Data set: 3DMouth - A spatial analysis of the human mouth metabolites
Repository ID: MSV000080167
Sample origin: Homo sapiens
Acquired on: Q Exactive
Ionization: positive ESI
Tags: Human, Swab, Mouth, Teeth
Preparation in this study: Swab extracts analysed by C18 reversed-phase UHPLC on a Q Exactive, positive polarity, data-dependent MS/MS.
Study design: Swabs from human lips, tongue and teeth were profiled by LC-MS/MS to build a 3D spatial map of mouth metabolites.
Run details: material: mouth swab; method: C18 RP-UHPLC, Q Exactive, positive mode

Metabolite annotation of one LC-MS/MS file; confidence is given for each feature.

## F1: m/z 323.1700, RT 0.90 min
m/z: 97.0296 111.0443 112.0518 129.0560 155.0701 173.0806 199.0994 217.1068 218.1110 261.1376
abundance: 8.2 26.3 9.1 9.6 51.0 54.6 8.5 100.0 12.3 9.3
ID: Composition C14H27O8+; not identified further. Likely class: Fatty Acyls.
Fragment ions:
m/z 217.1068 C10H17O5+
m/z 129.0560 C6H9O3+
m/z 111.0443 C6H7O2+
m/z 97.0296 C5H5O2+

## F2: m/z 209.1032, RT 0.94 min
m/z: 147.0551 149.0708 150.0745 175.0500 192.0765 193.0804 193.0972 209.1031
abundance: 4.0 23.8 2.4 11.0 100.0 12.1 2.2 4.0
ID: Composition C9H13N4O2+; not identified further.
Fragment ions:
m/z 209.1031 precursor
m/z 192.0765 C9H10N3O2+ (NH3 lost)
m/z 149.0708 C8H9N2O+ (CH4N2O lost)

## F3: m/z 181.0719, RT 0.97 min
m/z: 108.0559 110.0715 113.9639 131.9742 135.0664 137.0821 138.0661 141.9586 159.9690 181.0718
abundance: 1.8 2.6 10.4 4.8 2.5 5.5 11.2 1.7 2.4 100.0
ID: Theobromine, Cn1cnc2c1c(=O)[nH]c(=O)n2C; C7H8N4O2, [M+H]+. No standard was run. Likely class: Imidazopyrimidines.
Fragment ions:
m/z 181.0718 precursor
m/z 138.0661 C6H8N3O+ (HNCO lost)
m/z 137.0821 C6H9N4+ (CO2 lost)
m/z 135.0664 C6H7N4+ (CH2O2 lost)
m/z 110.0715 C5H8N3+ (C2HNO2 lost)
m/z 108.0559 C5H6N3+ (C2H3NO2 lost)
Possible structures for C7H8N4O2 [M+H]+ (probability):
Theobromine, Cn1cnc2c1c(=O)[nH]c(=O)n2C: 0.90
not listed: 0.10

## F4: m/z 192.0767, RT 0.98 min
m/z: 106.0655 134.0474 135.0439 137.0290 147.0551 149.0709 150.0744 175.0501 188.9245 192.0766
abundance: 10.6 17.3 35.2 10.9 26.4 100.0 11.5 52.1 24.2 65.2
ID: C9H10N3O2+; most likely C9H9N3O2 as [M+H]+. No structure assigned.
Fragment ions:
m/z 192.0766 precursor
m/z 175.0501 C9H7N2O2+ (NH3 lost)
m/z 149.0709 C8H9N2O+ (HNCO lost)
m/z 147.0551 C8H7N2O+ (CH3NO lost)
m/z 135.0439 C8H7O2+ (CH3N3 lost)
m/z 134.0474 C7H6N2O+•
m/z 106.0655 C7H8N+ (C2H2N2O2 lost)

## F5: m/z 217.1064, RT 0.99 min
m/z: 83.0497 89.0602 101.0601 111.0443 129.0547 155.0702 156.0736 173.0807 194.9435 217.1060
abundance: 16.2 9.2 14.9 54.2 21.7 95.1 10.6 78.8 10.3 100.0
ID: Composition C10H17O5+; not identified further.
Fragment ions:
m/z 217.1060 precursor
m/z 129.0547 C6H9O3+ (C4H8O2 lost)
m/z 111.0443 C6H7O2+
m/z 101.0601 C5H9O2+
m/z 89.0602 C4H9O2+
m/z 83.0497 C5H7O+

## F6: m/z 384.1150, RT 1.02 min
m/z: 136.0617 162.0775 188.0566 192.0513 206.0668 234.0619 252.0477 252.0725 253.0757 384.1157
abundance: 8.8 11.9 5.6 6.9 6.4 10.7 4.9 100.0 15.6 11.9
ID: [M+H]+ of S-N6-succinyladenosine (C14H17N5O8); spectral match. c1nc2c(NC(CC(=O)O)C(=O)O)ncnc2n1C1OC(CO)C(O)C1O. (Nucleosides, nucleotides, and analogues > Purine nucleosides)

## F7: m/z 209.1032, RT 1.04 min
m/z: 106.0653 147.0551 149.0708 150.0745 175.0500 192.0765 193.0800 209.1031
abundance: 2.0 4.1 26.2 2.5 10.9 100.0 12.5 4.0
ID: Composition C9H13N4O2+; not identified further.
Fragment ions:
m/z 209.1031 precursor
m/z 192.0765 C9H10N3O2+ (NH3 lost)
m/z 149.0708 C8H9N2O+ (CH4N2O lost)
m/z 147.0551 C8H7N2O+ (CH6N2O lost)

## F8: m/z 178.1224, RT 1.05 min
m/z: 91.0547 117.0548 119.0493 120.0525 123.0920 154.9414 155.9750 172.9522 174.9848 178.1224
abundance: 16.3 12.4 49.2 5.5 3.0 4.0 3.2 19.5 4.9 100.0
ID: Composition C11H16NO+; not identified further.
Fragment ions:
m/z 178.1224 precursor
m/z 119.0493 C8H7O+ (C3H9N lost)
m/z 91.0547 C7H7+ (C4H9NO lost)

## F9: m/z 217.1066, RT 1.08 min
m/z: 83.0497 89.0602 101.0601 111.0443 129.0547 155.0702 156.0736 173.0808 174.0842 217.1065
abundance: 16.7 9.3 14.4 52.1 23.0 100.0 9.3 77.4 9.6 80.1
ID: Composition C10H17O5+; not identified further.
Fragment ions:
m/z 217.1065 precursor
m/z 129.0547 C6H9O3+ (C4H8O2 lost)
m/z 111.0443 C6H7O2+
m/z 101.0601 C5H9O2+
m/z 89.0602 C4H9O2+
m/z 83.0497 C5H7O+

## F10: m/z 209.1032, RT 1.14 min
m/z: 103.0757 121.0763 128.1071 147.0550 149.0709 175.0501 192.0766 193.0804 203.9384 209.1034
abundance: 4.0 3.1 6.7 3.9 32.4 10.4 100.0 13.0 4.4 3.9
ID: Composition C9H13N4O2+; not identified further.
Fragment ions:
m/z 209.1034 precursor
m/z 192.0766 C9H10N3O2+ (NH3 lost)
m/z 149.0709 C8H9N2O+ (CH4N2O lost)
m/z 103.0757 C5H11O2+
Possible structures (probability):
[3-(carbamoylamino)-4-methylphenyl]urea, Cc1ccc(NC(N)=O)cc1NC(N)=O as [M+H]+: 0.19
[3-(carbamoylamino)-2-methylphenyl]urea, Cc1c(NC(N)=O)cccc1NC(N)=O as [M+H]+: 0.06
(3-isocyanato-4-methylphenyl)urea, Cc1ccc(NC(N)=O)cc1N=C=O as [M+NH4]+: 0.05
not listed: 0.70

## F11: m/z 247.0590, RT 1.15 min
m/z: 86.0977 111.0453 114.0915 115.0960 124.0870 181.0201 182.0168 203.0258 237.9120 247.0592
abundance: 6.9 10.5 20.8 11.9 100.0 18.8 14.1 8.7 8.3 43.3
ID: Composition C9H12KN4O2+; not identified further. This ion alone may not settle the call.
Fragment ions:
m/z 247.0592 precursor
m/z 124.0870 C6H10N3+
m/z 114.0915 C6H12NO+
m/z 111.0453 C6H7O2+

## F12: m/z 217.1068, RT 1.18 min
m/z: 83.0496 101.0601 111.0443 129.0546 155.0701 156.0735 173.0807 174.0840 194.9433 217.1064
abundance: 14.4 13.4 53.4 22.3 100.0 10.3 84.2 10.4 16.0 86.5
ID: Composition C10H17O5+; not identified further.
Fragment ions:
m/z 217.1064 precursor
m/z 129.0546 C6H9O3+ (C4H8O2 lost)
m/z 111.0443 C6H7O2+
m/z 101.0601 C5H9O2+
m/z 83.0496 C5H7O+
